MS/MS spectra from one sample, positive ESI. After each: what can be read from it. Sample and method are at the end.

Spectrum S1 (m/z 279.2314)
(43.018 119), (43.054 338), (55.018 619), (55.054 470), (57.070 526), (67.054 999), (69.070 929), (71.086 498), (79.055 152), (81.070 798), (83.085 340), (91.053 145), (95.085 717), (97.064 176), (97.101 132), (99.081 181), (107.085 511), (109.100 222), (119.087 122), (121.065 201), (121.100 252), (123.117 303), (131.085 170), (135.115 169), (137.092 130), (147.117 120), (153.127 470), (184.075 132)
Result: The ion is C18H31O2+. Class: Fatty Acyls. Estimated probability 1.00.
Fragment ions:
  43.018 C2H3O+
  43.054 C3H7+
  55.018 C3H3O+
  55.054 C4H7+
  57.070 C4H9+
  67.054 C5H7+
  69.070 C5H9+
  71.086 C5H11+
  79.055 C6H7+
  81.070 C6H9+
  83.085 C6H11+
  91.053 C7H7+
  95.085 C7H11+
  97.064 C6H9O+
  97.101 C7H13+
  99.081 C6H11O+
  107.085 C8H11+
  121.065 C8H9O+
  121.100 C9H13+
  123.117 C9H15+
  131.085 C10H11+
  147.117 C11H15+
  153.127 C10H17O+

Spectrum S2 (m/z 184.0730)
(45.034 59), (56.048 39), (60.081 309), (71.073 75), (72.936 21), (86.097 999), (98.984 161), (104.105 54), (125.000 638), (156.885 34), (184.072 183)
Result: The ion is C5H15NO4P+. Estimated probability 1.00.
Fragment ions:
  45.034 C2H5O+
  60.081 C3H10N+
  86.097 C5H12N+ (loss of H3PO4)
  98.984 H4O4P+ (loss of C5H11N)
  125.000 C2H6O4P+ (loss of C3H9N)
  184.072 C5H15NO4P+ (precursor)

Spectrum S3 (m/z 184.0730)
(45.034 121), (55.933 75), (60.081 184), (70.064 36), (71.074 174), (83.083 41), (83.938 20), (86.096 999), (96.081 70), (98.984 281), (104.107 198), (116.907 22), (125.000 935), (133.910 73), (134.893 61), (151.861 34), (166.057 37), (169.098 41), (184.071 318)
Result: The ion is C5H15NO4P+. Estimated probability 1.00.
Fragment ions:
  45.034 C2H5O+
  60.081 C3H10N+
  86.096 C5H12N+ (loss of H3PO4)
  98.984 H4O4P+ (loss of C5H11N)
  104.107 C5H14NO+ (loss of HPO3)
  125.000 C2H6O4P+ (loss of C3H9N)
  184.071 C5H15NO4P+ (precursor)

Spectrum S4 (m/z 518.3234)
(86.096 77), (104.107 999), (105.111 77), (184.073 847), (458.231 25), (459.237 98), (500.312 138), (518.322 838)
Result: Fragments are those of a lysophosphatidylcholine. Mass fits LPC 18:3, C26H48NO7P, as [M+H]+.
Fragment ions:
  86.096 C5H12N+
  104.107 C5H14NO+
  184.073 C5H15NO4P+
  500.312 C26H47NO6P+ (loss of H2O)
  518.322 C26H49NO7P+ (precursor)

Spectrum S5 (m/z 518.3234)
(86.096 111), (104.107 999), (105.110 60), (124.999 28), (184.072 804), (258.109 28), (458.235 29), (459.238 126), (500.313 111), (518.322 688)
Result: lysophosphatidylcholine; LPC 18:3; C26H48NO7P; [M+H]+.
Fragment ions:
  86.096 C5H12N+
  104.107 C5H14NO+
  184.072 C5H15NO4P+
  500.313 C26H47NO6P+ (loss of H2O)
  518.322 C26H49NO7P+ (precursor)

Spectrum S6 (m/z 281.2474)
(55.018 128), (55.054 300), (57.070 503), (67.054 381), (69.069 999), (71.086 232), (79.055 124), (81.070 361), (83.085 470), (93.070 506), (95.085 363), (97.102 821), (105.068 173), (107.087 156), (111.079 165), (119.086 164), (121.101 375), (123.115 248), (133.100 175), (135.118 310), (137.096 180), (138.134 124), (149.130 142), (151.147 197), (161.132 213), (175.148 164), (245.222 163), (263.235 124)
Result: The ion is C18H33O2+. Class: Fatty Acyls. Estimated probability 1.00.
Fragment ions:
  55.018 C3H3O+
  55.054 C4H7+
  57.070 C4H9+
  67.054 C5H7+
  69.069 C5H9+
  71.086 C5H11+
  79.055 C6H7+
  81.070 C6H9+
  83.085 C6H11+
  93.070 C7H9+
  95.085 C7H11+
  97.102 C7H13+
  111.079 C7H11O+
  119.086 C9H11+
  121.101 C9H13+
  133.100 C10H13+
  137.096 C9H13O+
  151.147 C11H19+

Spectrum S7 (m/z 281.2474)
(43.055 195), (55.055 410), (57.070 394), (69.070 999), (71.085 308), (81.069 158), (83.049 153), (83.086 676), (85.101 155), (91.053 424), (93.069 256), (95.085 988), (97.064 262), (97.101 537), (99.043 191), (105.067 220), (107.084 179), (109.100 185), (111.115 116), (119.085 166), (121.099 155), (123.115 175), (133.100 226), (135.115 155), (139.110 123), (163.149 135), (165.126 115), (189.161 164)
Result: The ion is C18H33O2+. Class: Fatty Acyls. Estimated probability 1.00.
Fragment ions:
  43.055 C3H7+
  55.055 C4H7+
  57.070 C4H9+
  69.070 C5H9+
  71.085 C5H11+
  81.069 C6H9+
  83.049 C5H7O+
  83.086 C6H11+
  85.101 C6H13+
  91.053 C7H7+
  93.069 C7H9+
  95.085 C7H11+
  97.064 C6H9O+
  97.101 C7H13+
  99.043 C5H7O2+
  109.100 C8H13+
  119.085 C9H11+
  133.100 C10H13+
  165.126 C11H17O+

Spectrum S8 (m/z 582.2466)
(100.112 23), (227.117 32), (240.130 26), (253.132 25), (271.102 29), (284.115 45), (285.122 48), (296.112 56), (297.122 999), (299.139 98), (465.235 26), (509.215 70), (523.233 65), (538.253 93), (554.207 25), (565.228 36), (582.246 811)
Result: Not annotated.

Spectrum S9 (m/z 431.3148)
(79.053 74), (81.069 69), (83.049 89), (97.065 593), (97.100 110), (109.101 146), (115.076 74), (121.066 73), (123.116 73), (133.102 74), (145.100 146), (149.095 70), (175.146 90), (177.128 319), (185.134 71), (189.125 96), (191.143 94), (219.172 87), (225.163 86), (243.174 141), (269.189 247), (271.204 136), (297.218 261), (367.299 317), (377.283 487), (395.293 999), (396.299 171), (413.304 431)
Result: [M+H]+ of C27H42O4; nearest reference CC(CCCC(C)C1CCC2C3C(O)CC4=CC(=O)CCC4(C)C3CCC12C)C(=O)O, or a close isomer. Ambiguous: CC(CCCC(C)C1CCC2C3C(O)C=C4CC(=O)CCC4(C)C3CCC12C)C(=O)O fits too. Belongs to Steroids and steroid derivatives.
Fragment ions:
  81.069 C6H9+
  97.065 C6H9O+
  109.101 C8H13+
  123.116 C9H15+
  145.100 C11H13+
  149.095 C10H13O+
  177.128 C12H17O+
  243.174 C17H23O+
  269.189 C19H25O+
  271.204 C19H27O+
  367.299 C26H39O+ (loss of CH2O2 + H2O)
  377.283 C27H37O+ (loss of 3 H2O)
  395.293 C27H39O2+ (loss of 2 H2O)
  413.304 C27H41O3+ (loss of H2O)

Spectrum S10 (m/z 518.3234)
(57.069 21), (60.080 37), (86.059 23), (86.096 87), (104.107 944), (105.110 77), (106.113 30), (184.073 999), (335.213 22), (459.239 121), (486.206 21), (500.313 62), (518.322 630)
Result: LPC 18:3, C26H48NO7P, [M+H]+; lysophosphatidylcholine by its class-specific fragments.
Fragment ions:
  86.096 C5H12N+
  104.107 C5H14NO+
  184.073 C5H15NO4P+
  500.313 C26H47NO6P+ (loss of H2O)
  518.322 C26H49NO7P+ (precursor)

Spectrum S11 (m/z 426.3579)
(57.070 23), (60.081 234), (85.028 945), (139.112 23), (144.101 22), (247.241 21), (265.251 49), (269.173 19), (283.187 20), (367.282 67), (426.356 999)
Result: The ion is C25H48NO4+. Class: Fatty Acyls. Estimated probability 1.00.
Fragment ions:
  60.081 C3H10N+
  85.028 C4H5O2+
  265.251 C18H33O+
  367.282 C22H39O4+ (loss of C3H9N)
  426.356 C25H48NO4+ (precursor)

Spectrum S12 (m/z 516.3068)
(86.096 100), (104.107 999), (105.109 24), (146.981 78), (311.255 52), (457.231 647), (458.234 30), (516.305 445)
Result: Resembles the [M+Na]+ spectrum of LPC 18:0 (m/z 546.3530); the precursor differs by -C2H6. Ion C24H48NNaO7P+, neutral C24H48NO7P.
Fragment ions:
  86.096 C5H12N+
  104.107 C5H14NO+
  146.981 C2H5NaO4P+
  311.255 C17H36NaO3+
  457.231 C21H39NaO7P+ (loss of C3H9N)
  516.305 C24H48NNaO7P+ (precursor)

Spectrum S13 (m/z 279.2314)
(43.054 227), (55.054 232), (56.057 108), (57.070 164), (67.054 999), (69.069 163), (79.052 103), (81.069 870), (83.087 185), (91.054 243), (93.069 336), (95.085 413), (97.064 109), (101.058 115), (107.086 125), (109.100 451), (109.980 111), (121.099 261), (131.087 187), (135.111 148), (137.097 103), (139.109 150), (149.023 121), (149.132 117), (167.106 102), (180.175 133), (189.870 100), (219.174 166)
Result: The ion is C18H31O2+. Estimated probability 1.00.
Fragment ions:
  43.054 C3H7+
  55.054 C4H7+
  57.070 C4H9+
  67.054 C5H7+
  69.069 C5H9+
  81.069 C6H9+
  91.054 C7H7+
  93.069 C7H9+
  95.085 C7H11+
  97.064 C6H9O+
  107.086 C8H11+
  149.132 C11H17+
  167.106 C10H15O2+
  219.174 C15H23O+ (loss of C3H8O)

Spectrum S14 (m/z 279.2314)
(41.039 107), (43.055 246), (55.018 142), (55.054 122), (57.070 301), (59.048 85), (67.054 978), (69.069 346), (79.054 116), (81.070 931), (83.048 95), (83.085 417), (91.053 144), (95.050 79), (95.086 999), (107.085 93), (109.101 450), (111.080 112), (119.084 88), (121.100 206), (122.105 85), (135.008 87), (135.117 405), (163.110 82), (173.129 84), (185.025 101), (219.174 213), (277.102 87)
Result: The ion is C18H31O2+. Class: Fatty Acyls. Estimated probability 1.00.
Fragment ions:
  41.039 C3H5+
  43.055 C3H7+
  55.018 C3H3O+
  55.054 C4H7+
  57.070 C4H9+
  59.048 C3H7O+
  67.054 C5H7+
  69.069 C5H9+
  79.054 C6H7+
  81.070 C6H9+
  83.085 C6H11+
  95.050 C6H7O+
  95.086 C7H11+
  107.085 C8H11+
  109.101 C8H13+
  111.080 C7H11O+
  121.100 C9H13+
  135.117 C10H15+
  219.174 C15H23O+ (loss of C3H8O)

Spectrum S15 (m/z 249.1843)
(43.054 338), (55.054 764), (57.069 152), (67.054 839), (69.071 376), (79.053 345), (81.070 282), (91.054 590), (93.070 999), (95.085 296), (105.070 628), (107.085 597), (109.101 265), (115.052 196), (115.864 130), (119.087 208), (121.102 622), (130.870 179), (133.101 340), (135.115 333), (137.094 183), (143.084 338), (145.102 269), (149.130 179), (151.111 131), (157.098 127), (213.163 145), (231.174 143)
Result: The ion is C16H25O2+. Estimated probability 0.99.
Fragment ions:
  43.054 C3H7+
  55.054 C4H7+
  57.069 C4H9+
  67.054 C5H7+
  69.071 C5H9+
  79.053 C6H7+
  81.070 C6H9+
  91.054 C7H7+
  93.070 C7H9+
  95.085 C7H11+
  105.070 C8H9+
  107.085 C8H11+
  109.101 C8H13+
  121.102 C9H13+
  133.101 C10H13+
  151.111 C10H15O+ (loss of C6H10O)
  213.163 C16H21+ (loss of 2 H2O)
  231.174 C16H23O+ (loss of H2O)

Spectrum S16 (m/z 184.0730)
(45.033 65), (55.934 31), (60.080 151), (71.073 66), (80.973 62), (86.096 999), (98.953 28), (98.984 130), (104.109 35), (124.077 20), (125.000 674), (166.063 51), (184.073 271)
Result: The ion is C5H15NO4P+. Estimated probability 1.00.
Fragment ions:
  45.033 C2H5O+
  60.080 C3H10N+
  80.973 H2O3P+
  86.096 C5H12N+ (loss of H3PO4)
  98.984 H4O4P+ (loss of C5H11N)
  125.000 C2H6O4P+ (loss of C3H9N)
  166.063 C5H13NO3P+ (loss of H2O)
  184.073 C5H15NO4P+ (precursor)

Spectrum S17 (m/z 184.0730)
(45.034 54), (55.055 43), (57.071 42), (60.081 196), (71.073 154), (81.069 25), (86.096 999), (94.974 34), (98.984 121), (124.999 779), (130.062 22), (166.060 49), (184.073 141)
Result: The ion is C5H15NO4P+. Estimated probability 1.00.
Fragment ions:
  45.034 C2H5O+
  55.055 C4H7+
  60.081 C3H10N+
  86.096 C5H12N+ (loss of H3PO4)
  98.984 H4O4P+ (loss of C5H11N)
  124.999 C2H6O4P+ (loss of C3H9N)
  184.073 C5H15NO4P+ (precursor)

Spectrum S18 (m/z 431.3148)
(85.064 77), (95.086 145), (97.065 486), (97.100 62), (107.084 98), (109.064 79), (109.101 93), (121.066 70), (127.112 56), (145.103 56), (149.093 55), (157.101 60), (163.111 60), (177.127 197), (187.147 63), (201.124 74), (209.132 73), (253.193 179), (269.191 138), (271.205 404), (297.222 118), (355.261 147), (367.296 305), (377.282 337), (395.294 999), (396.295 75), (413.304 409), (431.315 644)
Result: Level 3: C27H42O4 | [M+H]+ | CC(CCCC(C)C1CCC2C3C(O)CC4=CC(=O)CCC4(C)C3CCC12C)C(=O)O or isomer Alternative with the same formula: CC(CCCC(C)C1CCC2C3C(O)C=C4CC(=O)CCC4(C)C3CCC12C)C(=O)O. Class: Lipids and lipid-like molecules > Steroids and steroid derivatives.
Fragment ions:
  95.086 C7H11+
  97.065 C6H9O+
  107.084 C8H11+
  109.101 C8H13+
  157.101 C12H13+
  163.111 C11H15O+
  177.127 C12H17O+
  187.147 C14H19+
  271.205 C19H27O+
  377.282 C27H37O+ (loss of 3 H2O)
  395.294 C27H39O2+ (loss of 2 H2O)
  413.304 C27H41O3+ (loss of H2O)
  431.315 C27H43O4+ (precursor)

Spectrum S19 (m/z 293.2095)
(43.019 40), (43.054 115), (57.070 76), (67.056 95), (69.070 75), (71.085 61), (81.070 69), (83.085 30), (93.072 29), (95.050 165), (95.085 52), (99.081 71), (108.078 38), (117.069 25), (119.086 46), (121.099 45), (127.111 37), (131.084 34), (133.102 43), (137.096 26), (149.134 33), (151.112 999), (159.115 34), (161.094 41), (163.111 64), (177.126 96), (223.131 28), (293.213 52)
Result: The ion is C18H29O3+. Estimated probability 1.00.
Fragment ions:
  43.054 C3H7+
  57.070 C4H9+
  69.070 C5H9+
  71.085 C5H11+
  81.070 C6H9+
  95.050 C6H7O+
  95.085 C7H11+
  99.081 C6H11O+
  119.086 C9H11+
  151.112 C10H15O+
  163.111 C11H15O+
  177.126 C12H17O+
  293.213 C18H29O3+ (precursor)

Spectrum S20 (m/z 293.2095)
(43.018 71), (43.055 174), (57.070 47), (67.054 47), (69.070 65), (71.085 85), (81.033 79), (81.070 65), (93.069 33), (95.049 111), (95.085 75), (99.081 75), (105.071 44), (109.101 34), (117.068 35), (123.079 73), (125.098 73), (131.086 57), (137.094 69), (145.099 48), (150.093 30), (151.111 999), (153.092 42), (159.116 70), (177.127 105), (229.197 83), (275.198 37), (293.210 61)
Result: The ion is C18H29O3+. Estimated probability 1.00.
Fragment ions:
  43.018 C2H3O+
  43.055 C3H7+
  57.070 C4H9+
  67.054 C5H7+
  69.070 C5H9+
  71.085 C5H11+
  81.033 C5H5O+
  81.070 C6H9+
  95.049 C6H7O+
  95.085 C7H11+
  99.081 C6H11O+
  131.086 C10H11+
  151.111 C10H15O+
  159.116 C12H15+
  177.127 C12H17O+
  293.210 C18H29O3+ (precursor)

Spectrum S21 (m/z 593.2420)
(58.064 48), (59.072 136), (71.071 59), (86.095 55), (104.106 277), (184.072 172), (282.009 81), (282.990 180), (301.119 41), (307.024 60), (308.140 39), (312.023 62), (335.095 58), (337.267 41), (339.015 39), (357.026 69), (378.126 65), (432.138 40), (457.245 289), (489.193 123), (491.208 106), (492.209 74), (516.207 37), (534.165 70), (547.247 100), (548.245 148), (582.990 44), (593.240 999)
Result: Not annotated.

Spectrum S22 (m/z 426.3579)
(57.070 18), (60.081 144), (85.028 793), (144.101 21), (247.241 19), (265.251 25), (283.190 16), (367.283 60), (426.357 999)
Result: The ion is C25H48NO4+. Class: Fatty Acyls. Estimated probability 1.00.
Fragment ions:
  60.081 C3H10N+
  85.028 C4H5O2+
  367.283 C22H39O4+ (loss of C3H9N)
  426.357 C25H48NO4+ (precursor)

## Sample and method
Source: Homo sapiens
Instrument: 6545 Q-TOF LC/MS
Study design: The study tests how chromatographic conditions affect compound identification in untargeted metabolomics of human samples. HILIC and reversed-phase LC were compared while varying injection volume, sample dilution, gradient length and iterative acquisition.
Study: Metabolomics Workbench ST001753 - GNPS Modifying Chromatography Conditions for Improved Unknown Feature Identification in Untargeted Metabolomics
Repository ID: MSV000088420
